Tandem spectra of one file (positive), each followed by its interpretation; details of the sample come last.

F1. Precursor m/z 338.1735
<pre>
306.1481:1000 <C20H20NO2+ (CH4O lost)>
58.0656:841 <C3H8N+>
307.1513:116
156.0765:66
320.1489:50
70.9928:47
84.9652:45
55.8966:38
</pre>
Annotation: Ion C21H24NO3+, likely [M+H]+ of C21H23NO3; structure open. RT = 188 s

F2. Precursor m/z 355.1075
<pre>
305.0695:1000 <C13H13N4O3S+ (CH6O2 lost)>
259.1187:945 <C13H15N4O2+ (CH4O3S lost)>
244.0955:206 <C12H12N4O2+•>
306.0717:197
243.0876:174 <C12H11N4O2+>
257.1034:148 <C13H13N4O2+ (CH6O3S lost)>
249.1851:108
323.0793:106 <C13H15N4O4S+ (CH4O lost)>
260.1212:95
161.0960:92 <C11H13O+>
</pre>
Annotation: Ion C14H19N4O5S+, likely [M+H]+ of C14H18N4O5S; structure open. RT = 215 s

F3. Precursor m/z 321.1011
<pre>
321.1009:1000 <precursor>
204.0439:398 <C6H10N3O3S+>
124.0870:163 <C6H10N3+>
198.0221:140 <C8H8NO3S+>
134.0603:140 <C8H8NO+>
108.0444:133
228.1021:67
274.1062:67
255.1245:60 <C14H15N4O+ (H2O2S lost)>
123.0791:49 <C6H9N3+•>
</pre>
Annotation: Formula C14H16N4O3S, ion [M+H]+. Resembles N4-Acetylsulfamethazine (CC(O)=Nc1ccc(S(=O)(=O)Nc2nc(C)cc(C)n2)cc1) but not peak for peak; possibly an isomer. (Benzenoids / Benzene and substituted derivatives). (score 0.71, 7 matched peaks). RT = 137 s

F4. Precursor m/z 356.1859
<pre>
58.0656:1000 <C3H8N+>
90.9767:188
249.1855:110
306.1482:105 <C20H20NO2+ (CH6O2 lost)>
220.9352:92
161.0964:87 <C11H13O+>
102.0915:64 <C5H12NO+>
288.9203:55
177.0912:34
179.0852:34
</pre>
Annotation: Formula only (level 4): ion C21H26NO4+; adduct uncertain. RT = 179 s

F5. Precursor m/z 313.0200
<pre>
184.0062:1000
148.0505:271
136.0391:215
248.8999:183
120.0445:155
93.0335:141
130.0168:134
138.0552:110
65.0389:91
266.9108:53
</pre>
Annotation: Not annotated. RT = 151 s

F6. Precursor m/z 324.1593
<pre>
88.0758:1000 <C4H10NO+>
58.0656:486 <C3H8N+>
245.0962:464 <C18H13O+ (C2H9NO2 lost)>
324.1597:418 <precursor>
306.1481:361 <C20H20NO2+ (H2O lost)>
207.0804:254 <C15H11O+>
179.0856:137 <C14H11+>
215.0849:111 <C17H11+>
217.1012:106 <C17H13+>
307.1513:105
</pre>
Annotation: Ion C20H22NO3+, likely [M+H]+ of C20H21NO3; structure open. RT = 172 s

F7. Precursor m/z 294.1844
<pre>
294.1845:1000 <precursor>
249.1276:521 <C18H17O+ (C2H7N lost)>
84.0808:203 <C5H10N+>
107.0492:171 <C7H7O+>
58.0655:156 <C3H8N+>
133.0648:132 <C9H9O+>
121.0646:131 <C8H9O+>
250.1309:126
91.0541:113 <C7H7+>
117.0697:110 <C9H9+>
</pre>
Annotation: Ion C20H24NO+, likely [M+H]+ of C20H23NO; structure open. Likely class: Dibenzocycloheptenes. RT = 201 s.
Ranked candidates for C20H23NO [M+H]+: CN(C)CCC=C1c2ccccc2CCc2cc(O)ccc21, p=0.22; CN(C)CCC=C1c2ccccc2CCc2ccc(O)cc21, p=0.10; CN(C)CCC=C1c2ccccc2CCc2c(O)cccc21 (in silico), p=0.03; other, p=0.65

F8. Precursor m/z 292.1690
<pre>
292.1690:1000 <precursor>
84.0809:539 <C5H10N+>
229.1012:358 <C18H13+ (C2H9NO lost)>
58.0656:220 <C3H8N+>
219.1168:177 <C17H15+ (C3H7NO lost)>
91.0542:166 <C7H7+>
247.1115:145 <C18H15O+ (C2H7N lost)>
274.1585:84 <C20H20N+ (H2O lost)>
230.1044:74
178.0776:63 <C14H10+•>
</pre>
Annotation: Ion C20H22NO+, likely [M+H]+ of C20H21NO; structure open. Likely class: Dibenzocycloheptenes. RT = 191 s.
Ranked candidates for C20H21NO [M+H]+: CN(C)CCC=C1c2ccccc2C2OC2c2ccccc21, p=0.24; CN(C)CCC=C1c2ccccc2CC(=O)c2ccccc21 (in silico), p=0.14; other, p=0.62

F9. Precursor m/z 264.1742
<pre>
264.1745:1000 <precursor>
233.1326:914 <C18H17+ (CH5N lost)>
91.0543:650 <C7H7+>
105.0699:534 <C8H9+>
117.0699:502 <C9H9+>
191.0856:221 <C15H11+ (C4H11N lost)>
155.0854:207 <C12H11+>
234.1362:204
218.1092:118 <C17H14+•>
205.1015:106 <C16H13+ (C3H9N lost)>
</pre>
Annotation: Composition C19H22N+; not identified further. Likely class: Dibenzocycloheptenes. RT = 224 s

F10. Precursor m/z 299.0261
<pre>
184.0062:1000 <C7H6NO3S+>
299.0259:441 <precursor>
136.0393:250 <C7H6NO2+>
148.0505:248 <C7H6N3O+>
116.0277:213 <C3H6N3S+>
120.0443:213 <C7H6NO+>
93.0335:130 <C6H5O+>
185.0096:92
138.0549:86 <C7H8NO2+>
65.0389:71 <C5H5+>
</pre>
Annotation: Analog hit: sulfamethizole | Cc1nnc(NS(=O)(=O)c2ccc(N)cc2)s1 | [M+H]+ | delta +27.9949 | +CO. Ion C10H11N4O3S2+, neutral C10H10N4O3S2. Treat the relationship as a lead only. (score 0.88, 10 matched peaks). RT = 140 s

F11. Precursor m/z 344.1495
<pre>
344.1494:1000 <precursor>
298.1067:928 <C17H16NO4+ (C2H6O lost)>
312.1222:712 <C18H18NO4+ (CH4O lost)>
266.0808:605 <C16H12NO3+ (C3H10O2 lost)>
240.1018:201 <C15H14NO2+>
299.1102:197
313.1259:142
198.0913:118 <C13H12NO+>
267.0845:92
241.1044:26
</pre>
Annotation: Ion C19H22NO5+, likely [M+H]+ of C19H21NO5; structure open. RT = 160 s

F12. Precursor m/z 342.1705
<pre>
58.0656:1000 <C3H8N+>
298.1427:535 <C18H20NO3+ (C2H4O lost)>
342.1699:187 <precursor>
306.1469:174 <C20H20NO2+ (2 H2O lost)>
252.1017:140 <C16H14NO2+ (C4H10O2 lost)>
270.1124:128 <C16H16NO3+ (C4H8O lost)>
324.1596:120 <C20H22NO3+ (H2O lost)>
163.0751:100 <C10H11O2+>
299.1482:85
207.0807:39
</pre>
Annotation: Composition C20H24NO4+; not identified further. RT = 139 s

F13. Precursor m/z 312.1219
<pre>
312.1221:1000 <precursor>
284.0912:343 <C16H14NO4+ (C2H4 lost)>
266.0808:176 <C16H12NO3+ (C2H6O lost)>
240.1018:133 <C15H14NO2+ (C3H4O2 lost)>
285.0947:63
212.0705:62 <C13H10NO2+>
267.0838:37
241.1053:23
210.0908:20 <C14H12NO+>
248.9011:19
</pre>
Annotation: Ion C18H18NO4+, likely [M+H]+ of C18H17NO4; structure open. RT = 222 s

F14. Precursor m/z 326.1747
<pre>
326.1747:1000 <precursor>
308.1638:513 <C20H22NO2+ (H2O lost)>
245.0959:415 <C18H13O+ (C2H11NO2 lost)>
58.0656:365 <C3H8N+>
98.9842:293
88.0758:121 <C4H10NO+>
290.1537:111 <C20H20NO+ (2 H2O lost)>
309.1675:105
246.0989:94
84.0808:81 <C5H10N+>
</pre>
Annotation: Ion C20H24NO3+, likely [M+H]+ of C20H23NO3; structure open. Likely class: Dibenzocycloheptenes. RT = 168 s

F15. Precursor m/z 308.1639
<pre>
58.0656:1000 <C3H8N+>
308.1637:394 <precursor>
191.0854:92 <C15H11+>
59.0690:28
263.1061:27
</pre>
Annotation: Composition C20H22NO2+; not identified further. RT = 201 s

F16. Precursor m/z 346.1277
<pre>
318.0967:1000 <C16H16NO6+ (C2H4 lost)>
300.0859:994 <C16H14NO5+ (C2H6O lost)>
301.0891:220
319.0992:163
318.0587:43
80.9480:39
271.0780:33
317.0847:28
272.0915:24
</pre>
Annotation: Ion C18H20NO6+, likely [M+H]+ of C18H19NO6; structure open. RT = 192 s

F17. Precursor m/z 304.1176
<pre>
304.1174:1000 <precursor>
258.1122:920 <C15H16NO3+ (CH2O2 lost)>
259.1153:170
216.1019:151 <C13H14NO2+ (C3H4O3 lost)>
244.0964:91 <C14H14NO3+ (C2H4O2 lost)>
215.0944:60
256.0964:43 <C15H14NO3+ (CH4O2 lost)>
230.0813:32
276.1231:23
90.9766:22
</pre>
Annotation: Composition C16H18NO5+; not identified further. RT = 211 s

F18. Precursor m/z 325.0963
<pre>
156.0113:1000 <C6H6NO2S+>
325.0962:899 <precursor>
142.0611:386 <C5H8N3O2+>
170.0925:286 <C7H12N3O2+>
108.0444:280 <C6H6NO+>
58.0656:271
297.0648:234
92.0495:99 <C6H6N+>
157.0153:86
231.0880:58
</pre>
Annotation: Level 3: related to the [M+H]+ ion of sulfacytine, CCn1ccc(NS(=O)(=O)c2ccc(N)cc2)nc1=O, with +CH2O (+30.0106 Da). Likely C13H16N4O4S, observed as [M+H]+. The link is tentative. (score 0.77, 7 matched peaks). RT = 214 s

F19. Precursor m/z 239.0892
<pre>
239.0888:1000 <precursor>
89.0597:252 <C4H9O2+>
163.0759:226 <C10H11O2+ (H5NaO3 lost)>
105.0336:207 <C7H5O+>
59.0496:129 <C3H7O+>
133.0858:58 <C6H13O3+>
103.0755:54 <C5H11O2+>
107.0856:46 <C8H11+>
109.1008:39 <C8H13+>
57.0705:34 <C4H9+>
</pre>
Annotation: Composition C10H16NaO5+; not identified further. Another ion of the same compound would help confirm this. RT = 209 s

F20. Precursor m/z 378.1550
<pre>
332.1125:1000 <C17H18NO6+ (C2H6O lost)>
360.1443:449 <C19H22NO6+ (H2O lost)>
216.1021:386 <C13H14NO2+>
288.1223:255 <C16H18NO4+ (C3H6O3 lost)>
333.1159:205
286.1066:192 <C16H16NO4+ (C3H8O3 lost)>
260.1281:136 <C15H18NO3+>
300.0868:132 <C16H14NO5+ (C3H10O2 lost)>
256.0965:131 <C15H14NO3+>
361.1480:120
</pre>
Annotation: Ion C19H24NO7+, likely [M+H]+ of C19H23NO7; structure open. RT = 198 s

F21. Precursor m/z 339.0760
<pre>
339.0759:1000 <precursor>
156.0769:318 <C6H10N3O2+>
155.0689:300 <C6H9N3O2+•>
154.0610:176 <C6H8N3O2+>
184.0063:169 <C7H6NO3S+>
273.0979:95 <C13H13N4O3+ (H2O2S lost)>
136.0391:74 <C7H6NO2+>
148.0504:70 <C7H6N3O+>
120.0444:57 <C7H6NO+>
218.0234:40 <C6H8N3O4S+>
</pre>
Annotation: Ion C13H15N4O5S+, likely [M+H]+ of C13H14N4O5S; structure open. Likely class: Benzene and substituted derivatives. RT = 184 s.
Ranked candidates for C13H14N4O5S [M+H]+: COc1cc(NS(=O)(=O)c2ccc(NC=O)cc2)nc(OC)n1, p=0.49; COc1cc(OC)nc(NS(=O)(=O)c2ccc(NC=O)cc2)n1 (in silico), p=0.06; other, p=0.45

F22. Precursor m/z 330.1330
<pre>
284.0911:1000 <C16H14NO4+ (C2H6O lost)>
302.1015:615 <C16H16NO5+ (C2H4 lost)>
285.0944:194
303.1047:116
330.1326:26 <precursor>
</pre>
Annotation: Ion C18H20NO5+, likely [M+H]+ of C18H19NO5; structure open. RT = 221 s

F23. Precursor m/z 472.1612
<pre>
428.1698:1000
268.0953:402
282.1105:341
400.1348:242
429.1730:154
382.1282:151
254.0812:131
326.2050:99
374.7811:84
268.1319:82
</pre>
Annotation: No annotation. RT = 167 s

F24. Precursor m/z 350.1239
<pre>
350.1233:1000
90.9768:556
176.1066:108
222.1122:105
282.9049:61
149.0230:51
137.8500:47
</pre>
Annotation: Unassigned. RT = 159 s

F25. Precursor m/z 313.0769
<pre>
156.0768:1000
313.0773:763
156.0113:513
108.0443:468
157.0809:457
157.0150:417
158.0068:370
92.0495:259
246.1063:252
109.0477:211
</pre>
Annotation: No confident match or formula. RT = 190 s

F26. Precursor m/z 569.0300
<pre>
156.0114:1000
285.0204:556
108.0444:183 <C6H6NO+>
92.0495:70 <C6H6N+>
286.0229:61
157.0151:55
130.0167:22
68.0499:22
</pre>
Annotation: Composition C20H19Cl2N8O4S2+; not identified further. Likely class: Benzene and substituted derivatives. RT = 148 s

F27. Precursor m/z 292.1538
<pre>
292.1539:1000 <precursor>
228.1020:195 <C14H14NO2+ (C2H8O2 lost)>
200.1070:117 <C13H14NO+ (C3H8O3 lost)>
274.1436:82 <C16H20NO3+ (H2O lost)>
264.1232:55 <C14H18NO4+ (C2H4 lost)>
229.1052:36
246.1127:29 <C14H16NO3+ (C2H6O lost)>
218.0600:25
201.1105:18
218.1176:17 <C13H16NO2+ (C3H6O2 lost)>
</pre>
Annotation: Ion C16H22NO4+, likely [M+H]+ of C16H21NO4; structure open. RT = 162 s

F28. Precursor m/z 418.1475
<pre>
418.1469:1000 <precursor>
71.0858:934 <C5H11+>
149.0233:889 <C8H5O3+>
226.0841:580 <C12H13NNaO2+>
85.1013:503 <C6H13+>
57.0704:476 <C4H9+>
386.1220:330 <C18H21NNaO7+ (CH4O lost)>
372.1043:263 <C17H19NNaO7+ (C2H6O lost)>
197.0419:183 <C7H10NaO5+>
90.9766:165
</pre>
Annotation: Composition C19H25NNaO8+; not identified further. Another ion of the same compound would help confirm this. RT = 185 s

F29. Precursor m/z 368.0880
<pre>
368.0883:1000 <precursor>
101.0597:390 <C5H9O2+>
90.9767:203
334.7742:46
207.9751:45
176.0963:44
91.0109:42 <C2HF2N2+>
80.0956:41
</pre>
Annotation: Formula C16H15F2N3O3S ([M+H]+), rings plus double bonds: 10. No structure assigned. RT = 223 s

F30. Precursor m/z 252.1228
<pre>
252.1227:1000 <precursor>
176.1071:613 <C11H14NO+ (C2H4O3 lost)>
178.0863:385 <C10H12NO2+ (C3H6O2 lost)>
208.1333:146 <C12H18NO2+ (CO2 lost)>
174.0913:129 <C11H12NO+ (C2H6O3 lost)>
152.0467:81 <C8H8O3+•>
104.1068:70 <C5H14NO+>
192.1013:69 <C11H14NO2+ (C2H4O2 lost)>
177.1103:69
234.1112:68 <C13H16NO3+ (H2O lost)>
</pre>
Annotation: Ion C13H18NO4+, likely [M+H]+ of C13H17NO4; structure open. RT = 161 s.
Ranked candidates for C13H17NO4 [M+H]+: C=CC1=CC(C(C)(C)C(=O)O)C=CN1C(=O)OC, p=0.05; COC(=O)c1c(C=C(C)C(=O)O)c(C)n(C)c1C, p=0.05; other, p=0.90

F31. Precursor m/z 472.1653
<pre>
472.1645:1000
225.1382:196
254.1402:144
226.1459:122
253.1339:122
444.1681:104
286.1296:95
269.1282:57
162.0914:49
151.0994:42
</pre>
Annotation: Unassigned. RT = 178 s

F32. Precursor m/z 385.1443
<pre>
198.1026:1000
200.1180:827 <C12H14N3+>
385.1446:733 <precursor>
214.0975:597 <C12H12N3O+>
204.0436:452
201.1215:136
262.0643:131 <C12H12N3O2S+>
199.1073:127
124.0869:111 <C6H10N3+>
319.1659:85 <C18H19N6+ (H2O2S lost)>
</pre>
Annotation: Ion C18H21N6O2S+, likely [M+H]+ of C18H20N6O2S; structure open. Likely class: Benzene and substituted derivatives. RT = 217 s.
Ranked candidates for C18H20N6O2S [M+H]+: Cc1cc(C)nc(Nc2ccc(S(=O)(=O)Nc3nc(C)cc(C)n3)cc2)n1 (in silico), p=0.23; other, p=0.77

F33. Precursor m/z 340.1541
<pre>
58.0656:1000 <C3H8N+>
322.1434:572 <C20H20NO3+ (H2O lost)>
323.1475:186
179.0857:182 <C14H11+>
340.1536:142 <precursor>
84.0810:30
294.0973:24
193.0639:22
223.0750:22
</pre>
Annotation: Composition C20H22NO4+; not identified further. RT = 161 s

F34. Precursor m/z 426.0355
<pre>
156.0113:1000 <C6H6NO2S+>
329.0255:356 <C10H11N5O4S2+•>
108.0443:181 <C6H6NO+>
156.0808:81 <C11H10N+>
426.0347:78 <precursor>
116.0276:76 <C3H6N3S+>
157.0149:67
330.0289:54
247.0528:53 <C12H11N2O2S+>
183.0916:47
</pre>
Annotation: Ion C15H16N5O4S3+, likely [M+H]+ of C15H15N5O4S3; structure open. Likely class: Benzene and substituted derivatives. RT = 193 s.
Ranked candidates for C15H15N5O4S3 [M+H]+: Cc1nnc(NS(=O)(=O)c2ccc(NS(=O)(=O)c3ccc(N)cc3)cc2)s1 (in silico), p=0.22; other, p=0.78

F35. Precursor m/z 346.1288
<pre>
300.0862:1000 <C16H14NO5+ (C2H6O lost)>
318.0967:414 <C16H16NO6+ (C2H4 lost)>
301.0892:216
80.9479:100
319.1001:98
90.9768:47
172.0069:24
305.3694:21
195.0505:21
</pre>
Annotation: Ion C18H20NO6+, likely [M+H]+ of C18H19NO6; structure open. RT = 214 s

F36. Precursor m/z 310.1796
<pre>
58.0656:1000 <C3H8N+>
59.0496:739 <C3H7O+>
310.1795:612 <precursor>
229.1017:181 <C18H13+ (C2H11NO2 lost)>
217.1009:172 <C17H13+ (C3H11NO2 lost)>
205.1012:159 <C16H13+>
292.1681:156 <C20H22NO+ (H2O lost)>
117.0909:136 <C6H13O2+>
219.1169:121 <C17H15+ (C3H9NO2 lost)>
191.0855:101 <C15H11+>
</pre>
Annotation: Composition C20H24NO2+; not identified further. RT = 177 s

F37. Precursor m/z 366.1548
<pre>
334.1283:1000 <C17H20NO6+ (CH4O lost)>
98.0601:984 <C5H8NO+>
175.0389:740 <C10H7O3+>
260.0912:349 <C14H14NO4+>
86.0601:316 <C4H8NO+>
147.0440:287 <C9H7O2+>
90.9769:287
306.1338:284 <C16H20NO5+ (C2H4O2 lost)>
335.1311:215
221.0808:182 <C12H13O4+>
</pre>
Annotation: Ion C18H24NO7+, likely [M+H]+ of C18H23NO7; structure open. RT = 169 s

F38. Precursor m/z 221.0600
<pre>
221.0590:1000 <precursor>
186.0900:372 <C10H10N4+•>
185.0822:122 <C10H9N4+ (HCl lost)>
187.0936:42
108.0682:26
107.0603:11
169.0635:9
</pre>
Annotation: Ion C10H10ClN4+, likely [M+H]+ of C10H9ClN4; structure open. RT = 147 s.
Ranked candidates for C10H9ClN4 [M+H]+: 4-N-(6-chloropyridazin-3-yl)benzene-1,4-diamine, Nc1ccc(Nc2ccc(Cl)nn2)cc1, p=0.25; 4-N-(5-chloropyrimidin-2-yl)benzene-1,4-diamine, Nc1ccc(Nc2ncc(Cl)cn2)cc1, p=0.04; Nc1ccc(Nc2nccc(Cl)n2)cc1 (in silico), p=0.03; other, p=0.68

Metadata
MS platform: Q Exactive
Run type: standard
Material: sulfa drug standard mix (sulfamethazine, sulfamethizole, sulfachloropyridazine, amitriptyline, coumarin 314)
Title: ONR RatStudy
Tags: Sleep Deprivation
Accession: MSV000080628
